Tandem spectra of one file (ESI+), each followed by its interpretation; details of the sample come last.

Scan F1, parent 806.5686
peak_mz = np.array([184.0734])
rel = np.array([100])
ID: [M+H]+ of PC 38:6, C46H80NO8P. tR 572 s. Collision energy 30.
Annotated peaks: 184.0734 = C5H15NO4P+

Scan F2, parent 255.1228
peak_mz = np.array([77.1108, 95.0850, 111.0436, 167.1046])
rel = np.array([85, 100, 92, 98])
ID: Ion formula C13H19O5+; adduct and structure open. Another ion of the same compound would help confirm this. tR 574 s. Collision energy 30.
Annotated peaks: 111.0436 = C6H7O2+; 95.0850 = C7H11+

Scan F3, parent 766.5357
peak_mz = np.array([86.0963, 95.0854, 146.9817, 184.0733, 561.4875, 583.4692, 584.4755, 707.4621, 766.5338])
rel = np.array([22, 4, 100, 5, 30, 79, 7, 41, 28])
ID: Likely formula C41H78NO8P ([M+Na]+, ion C41H78NNaO8P+). tR 582 s. Collision energy 30.
Annotated peaks: 766.5338 = precursor; 707.4621 = C38H69NaO8P+; 561.4875 = C36H65O4+; 146.9817 = C2H5NaO4P+; 95.0854 = C7H11+; 86.0963 = C5H12N+

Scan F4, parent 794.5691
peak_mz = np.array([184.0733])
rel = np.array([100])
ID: Likely formula C45H80NO8P ([M+H]+, ion C45H81NO8P+). Class: Glycerophospholipids. tR 584 s. Collision energy 30.
Annotated peaks: 184.0733 = C5H15NO4P+

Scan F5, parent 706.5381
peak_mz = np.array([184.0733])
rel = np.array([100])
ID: Likely formula C38H76NO8P ([M+H]+, ion C38H77NO8P+). tR 584 s. Collision energy 30.
Annotated peaks: 184.0733 = C5H15NO4P+

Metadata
MS platform: Thermo Orbitrap ID-X Tribrid
Sample: method: positive mode lipidomics, C18; run type: pooled QC; chromatography: Reversed phase; Thermo Accucore Vanquish C18+ UHPLC (100 x 2.1mm, 1.5um); material: Worms
Project: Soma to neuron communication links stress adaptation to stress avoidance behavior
